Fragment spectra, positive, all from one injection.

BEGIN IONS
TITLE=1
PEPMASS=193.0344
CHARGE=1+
81.0319 4
84.0442 3
88.0419 3
102.9795 3
103.0546 3
111.0046 4
115.0031 11
115.0518 2
128.9849 2
129.0175 100 C5H5O4+ loss of CH2O2 + H2O
130.0182 8
130.0524 2
132.0338 2
132.0661 4
133.0479 3
138.9797 3
139.0033 47
140.0064 8
146.0266 4
146.9990 2
147.0290 49 C5H7O5+ loss of CH2O2
148.0302 4
157.0144 34 C6H5O5+ loss of 2 H2O
158.0157 3
164.9477 2
165.0424 3
175.0007 3
175.0229 54 C6H7O6+ loss of H2O
176.0259 6
176.9997 3
END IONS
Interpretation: Level 3: C6H8O7 | [M+H]+ | Citric acid or isomer | OC(=O)CC(O)(CC(=O)O)C(=O)O. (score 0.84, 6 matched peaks). Retention 0.4 min.

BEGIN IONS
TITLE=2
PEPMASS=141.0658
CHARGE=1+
76.9875 3
81.0694 4
91.9457 3
95.0601 28 C5H7N2+ loss of CH2O2
97.0794 2
107.0192 4
109.0242 3
112.0093 2
112.0369 3
113.0229 3
123.0546 10 C6H7N2O+ loss of H2O
130.0478 4
138.9891 2
141.0656 100 C6H9N2O2+ precursor
END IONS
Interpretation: Ion C6H9N2O2+, likely [M+H]+ of C6H8N2O2; structure open. Retention 0.4 min.
Chance of each structure for C6H8N2O2 [M+H]+: Methylimidazoleacetic acid, Cn1cnc(CC(=O)O)c1, p=0.11; 5-amino-4-methylidene-2,3-dihydropyrrole-2-carboxylic acid, C=C1CC(C(=O)O)N=C1N, p=0.03; not listed, p=0.86

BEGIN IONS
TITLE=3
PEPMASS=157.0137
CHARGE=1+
88.9828 7
92.9204 6
98.0598 19
110.0581 8
111.0097 9
120.0075 12
125.0047 17
129.0194 6 C5H5O4+ loss of CO
129.9754 9
134.0065 8
135.0240 11
139.0026 100
143.0040 7
146.0154 11
157.0129 22 C6H5O5+ precursor
END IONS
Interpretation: The ion is C6H5O5+. Retention 0.4 min.
Chance of each structure for C6H4O5 [M+H]+: 4,7-dioxo-1,3-dioxepine-2-carbaldehyde, O=CC1OC(=O)C=CC(=O)O1, p=0.09; 2,5-Furandicarboxylic acid, O=C(O)c1ccc(C(=O)O)o1, p=0.06; not listed, p=0.85

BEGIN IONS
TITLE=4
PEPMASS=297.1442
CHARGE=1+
84.0812 2 C5H10N+
118.0633 1
122.0683 1
125.0497 1
126.0547 8 C6H8NO2+ loss of C8H13NO3
127.0583 1
130.0870 3 C6H12NO2+ loss of C8H9NO3
131.0883 1
135.9755 1
136.0587 4
150.0768 1 C5H12NO4+ loss of C9H9NO
153.0742 1
164.0710 1 C9H10NO2+ loss of C5H11NO3
172.0976 1 C8H14NO3+ loss of C6H7NO2
187.0628 1
192.1017 23 C11H14NO2+ loss of C3H7NO3
193.1033 1
194.0830 1
194.1162 2
195.0923 1
210.1115 7 C11H16NO3+ loss of C3H5NO2
211.0193 1
211.1177 1
211.1425 2
213.0578 1
232.1287 1
234.1290 1
239.2215 1
243.0471 1
253.1534 3 C13H21N2O3+ loss of CO2
255.1115 3 C12H17NO5+•
255.1343 4 C12H19N2O4+ loss of C2H2O
256.1400 1
281.1258 1
295.1671 1
297.1450 100 C14H21N2O5+ precursor
END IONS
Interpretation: Ion C14H21N2O5+, likely [M+H]+ of C14H20N2O5; structure open. Retention 2.8 min.
Chance of each structure for C14H20N2O5 [M+H]+: CC(=O)NC(CCCCn1cc(O)c(=O)cc1C)C(=O)O (in silico), p=0.13; CC(=O)NC(CCCCn1ccc(=O)c(O)c1C)C(=O)O (in silico), p=0.04; CC(=O)NC(CCCCn1c(C)cc(O)cc1=O)C(=O)O (in silico), p=0.03; not listed, p=0.80

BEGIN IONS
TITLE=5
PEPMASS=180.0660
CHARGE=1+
95.9713 5
105.0334 100 C7H5O+ loss of C2H5NO2
106.0263 4
116.0657 2
124.0378 4
135.0507 3
135.1167 3
137.0237 2
139.9611 4
142.9894 3
147.0356 7
151.0438 6
157.9687 3
159.9970 5
161.0050 4
162.0580 6
170.9621 3
180.0679 45 C9H10NO3+ precursor
END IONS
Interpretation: The ion is C9H10NO3+. Retention 2.9 min.

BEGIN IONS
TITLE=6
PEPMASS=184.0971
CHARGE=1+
79.0538 2
81.0691 9 C6H9+ loss of C3H5NO3
82.0728 3
91.0526 3
97.9697 4
109.0648 100 C7H9O+ loss of C2H5NO2
110.0693 9
111.0754 3
113.9631 8
118.9418 3
127.9709 2
133.0484 2
141.9578 4
144.9894 2
146.0554 3
149.0289 3
159.9667 12
160.0320 3
160.9699 3
161.9634 2
163.0017 2
177.9802 3
184.0968 39 C9H14NO3+ precursor
END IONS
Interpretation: The ion is C9H14NO3+. Class: Carboxylic acids and derivatives. Retention 3.6 min.

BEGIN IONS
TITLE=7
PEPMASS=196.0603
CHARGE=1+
84.9584 6
111.1179 4
121.0286 100 C7H5O2+ loss of C2H5NO2
122.0299 4
137.0949 3
155.0182 7
155.0654 6
168.9878 6
174.0174 4
178.0526 4
178.0840 5
186.0604 6
191.0348 4
192.0355 6
196.0590 29 C9H10NO4+ precursor
END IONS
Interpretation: The ion is C9H10NO4+. Retention 3.7 min.

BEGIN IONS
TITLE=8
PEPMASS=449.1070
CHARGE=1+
86.0951 2
105.0365 3
118.9918 3
151.0383 5 C8H7O3+
179.0342 9 C9H7O4+
181.0618 3
226.0553 3
227.0679 8
245.0908 3
250.9657 2
273.0743 100 C15H13O5+ loss of C6H8O6
274.0808 12
297.0805 2
387.2812 2
423.9588 2
449.1071 13 C21H21O11+ precursor
END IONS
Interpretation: The ion is C21H21O11+. Retention 4.1 min.

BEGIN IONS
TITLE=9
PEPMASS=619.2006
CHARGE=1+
174.0160 3
181.0099 5 C6H6NaO5+
196.0087 3
199.0220 23 C6H8NaO6+
217.0410 3
218.0231 4
218.0872 2
226.0480 2
230.1124 2
249.9925 3
281.0369 2
316.1382 2
318.0115 2
321.0959 100
322.0940 8
323.1070 4
339.1013 2
393.9792 2
408.8027 2
417.0794 3
475.9778 2
495.2314 2
525.0713 3
540.0146 4
560.0248 2
571.0913 2
579.9698 2
615.2964 3
END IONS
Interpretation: The ion is C28H36NaO14+. Class: Organooxygen compounds. Retention 4.3 min.

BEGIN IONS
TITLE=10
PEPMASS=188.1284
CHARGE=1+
76.0393 100 C2H6NO2+ loss of C7H12O
85.1026 7
95.0862 47 C7H11+ loss of C2H7NO3
113.0956 42 C7H13O+ loss of C2H5NO2
114.1031 5
115.9633 2
134.9776 4
142.1395 4
153.9506 2
157.0750 2
163.9621 2
167.0726 3
169.0208 3
170.1198 6
173.0734 4
181.9494 3
188.1282 70 C9H18NO3+ precursor
END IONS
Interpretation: Ion C9H18NO3+, likely [M+H]+ of C9H17NO3; structure open. Class: Carboxylic acids and derivatives. Retention 4.4 min.
Chance of each structure for C9H17NO3 [M+H]+: N-Heptanoylglycine, CCCCCCC(=O)NCC(=O)O, p=0.08; 4-methylhexanoylglycine, CCC(C)CCC(=O)NCC(=O)O, p=0.03; not listed, p=0.89

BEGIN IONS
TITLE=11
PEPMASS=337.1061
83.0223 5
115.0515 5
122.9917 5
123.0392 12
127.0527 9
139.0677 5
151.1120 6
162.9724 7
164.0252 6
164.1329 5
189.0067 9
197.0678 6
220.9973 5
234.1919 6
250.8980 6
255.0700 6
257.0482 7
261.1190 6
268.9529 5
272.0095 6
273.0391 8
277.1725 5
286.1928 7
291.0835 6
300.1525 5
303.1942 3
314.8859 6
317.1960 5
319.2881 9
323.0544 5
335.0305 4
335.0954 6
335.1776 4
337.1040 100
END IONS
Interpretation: No annotation. Retention 4.6 min.

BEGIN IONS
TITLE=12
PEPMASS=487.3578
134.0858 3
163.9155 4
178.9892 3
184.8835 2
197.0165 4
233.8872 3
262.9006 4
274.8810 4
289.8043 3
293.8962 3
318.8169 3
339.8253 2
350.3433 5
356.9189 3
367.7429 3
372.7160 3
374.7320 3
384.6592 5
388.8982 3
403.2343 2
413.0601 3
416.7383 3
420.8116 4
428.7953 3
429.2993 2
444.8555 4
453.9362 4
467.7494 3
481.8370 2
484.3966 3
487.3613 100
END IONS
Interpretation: Unknown. Retention 9.6 min.

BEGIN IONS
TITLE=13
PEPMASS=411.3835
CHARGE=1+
79.0494 10
81.0714 8
109.0107 6
109.1017 100 C8H13+
123.0255 8
127.0950 11
127.1121 21 C8H15O+
158.9659 7
162.9055 9
172.0019 8
173.0210 8
183.0092 5
200.8886 8
239.0286 10
249.2575 12 C18H33+ loss of C8H18O3
258.9053 8
267.2661 5
295.8324 6
301.1398 6
307.0530 12
329.7988 7
350.9356 7
371.8452 7
374.3098 9
378.7766 9
380.9974 9
386.8404 11
392.3342 6
393.3392 5
393.3758 10 C26H49O2+ loss of H2O
394.3727 10
404.7458 6
411.3788 16
END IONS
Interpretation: The ion is C26H51O3+. Class: Fatty Acyls. Retention 11.8 min.
Chance of each structure for C26H50O3 [M+H]+: 4-(oxolan-2-yl)butan-2-yl octadecanoate, CCCCCCCCCCCCCCCCCC(=O)OC(C)CCC1CCCO1, p=0.09; 6-(oxiran-2-yl)hexyl octadecanoate, CCCCCCCCCCCCCCCCCC(=O)OCCCCCCC1CO1, p=0.03; not listed, p=0.88

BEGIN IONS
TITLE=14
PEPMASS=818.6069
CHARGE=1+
124.9969 3
184.0737 100 C5H15NO4P+
185.0755 9
815.5891 4
816.5927 13
816.6664 3
818.6105 23 C48H85NO7P+ precursor
END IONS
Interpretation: ether phosphatidylcholine; PC O-40:7; C48H84NO7P; [M+H]+. Retention 12.0 min.

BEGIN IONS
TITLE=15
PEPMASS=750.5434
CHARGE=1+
81.0324 5 C5H5O+
83.0850 6 C6H11+
85.0643 5 C5H9O+
97.0638 6 C6H9O+
119.0861 13 C9H11+
121.0975 9
131.0872 6
133.1005 11 C10H13+
135.1183 13 C10H15+
141.1297 5
143.0868 8 C11H11+
161.1350 12
184.0755 6 C12H10NO+
187.1066 7
203.1781 9
269.2305 6
292.3068 9
355.2578 5
361.2721 99 C23H37O3+
362.2875 10 C26H36N+
390.2759 44 C20H41NO4P+
391.2828 15 C24H39O4+
441.1637 6
459.8271 6
465.3047 5
484.2944 12 C26H45O6P+•
564.3715 7
609.5281 14 C41H69O3+ loss of C2H8NO4P
610.5219 7
611.5448 5 C41H71O3+ loss of C2H6NO4P
661.5187 6 C37H74O7P+ loss of C6H3N
686.4424 6
747.0463 5
747.4980 6
748.5056 12
750.5415 100 C43H77NO7P+ precursor
END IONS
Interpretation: The ion is C43H77NO7P+. Retention 12.1 min.

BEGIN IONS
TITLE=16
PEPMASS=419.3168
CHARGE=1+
85.1014 47 C6H13+
116.9572 7
127.1483 62 C9H19+
128.1527 6
140.0707 8
149.0242 100 C8H5O3+
150.0300 19
167.0333 28 C8H7O4+
184.0588 7
208.0410 8
208.9074 11
209.0420 6
239.1517 7
263.8872 6
271.1096 9
276.1522 10
293.1646 11
294.1707 7
300.8322 12
305.8096 7
338.8777 8
352.6728 14
352.7984 7
353.1745 11
353.6768 7
353.8309 6
361.1884 10
374.8091 7
376.8044 7
388.1319 7
388.7097 7
390.7115 17
391.2040 11
399.7268 19
412.3759 6
417.3885 7
END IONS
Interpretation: The ion is C26H43O4+. Class: Benzene and substituted derivatives. Retention 12.3 min.
Chance of each structure for C26H42O4 [M+H]+: Diisononyl phthalate, CC(C)CCCCCCOC(=O)c1ccccc1C(=O)OCCCCCCC(C)C, p=0.19; Octyl decyl phthalate, CCCCCCCCCCOC(=O)c1ccccc1C(=O)OCCCCCCCC, p=0.05; bis(4,5-dimethylheptyl) benzene-1,2-dicarboxylate, CCC(C)C(C)CCCOC(=O)c1ccccc1C(=O)OCCCC(C)C(C)CC, p=0.05; Bis(3,5,5-trimethylhexyl) phthalate, CC(CCOC(=O)c1ccccc1C(=O)OCCC(C)CC(C)(C)C)CC(C)(C)C, p=0.04; bis(4,5,5-trimethylhexyl) benzene-1,2-dicarboxylate, CC(CCCOC(=O)c1ccccc1C(=O)OCCCC(C)C(C)(C)C)C(C)(C)C, p=0.03; not listed, p=0.64

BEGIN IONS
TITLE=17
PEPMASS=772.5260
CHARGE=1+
91.0575 4
93.0705 5 C7H9+
117.0687 5
119.0997 4
133.1037 8
142.0773 4
145.1027 7 C11H13+
157.1037 5
184.0756 34 C12H10NO+
185.0833 6
223.0645 7 C14H9NO2+•
225.1621 4 C10H26O3P+
227.1331 4
241.0739 4
244.1712 4 C16H22NO+
290.2887 18
299.0535 7
310.1836 4
354.2760 10 C17H41NO4P+
371.0937 6
385.2212 5
385.2775 63
386.2780 20
387.2808 6
388.2591 34 C20H39NO4P+
508.2827 13 C27H43NO6P+
509.2898 5
560.8807 6
602.7825 5
631.3931 5
631.5179 21
768.6111 6
769.5795 8
769.6743 17
770.7282 5
772.5319 100 C45H75NO7P+ precursor
END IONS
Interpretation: The ion is C45H75NO7P+. Class: Glycerophospholipids. Retention 12.8 min.

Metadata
Organism or sample type: Mus musculus
Acquired on: maXis
Material: urine
Treatment: poly I:C, Streptococcus
Project: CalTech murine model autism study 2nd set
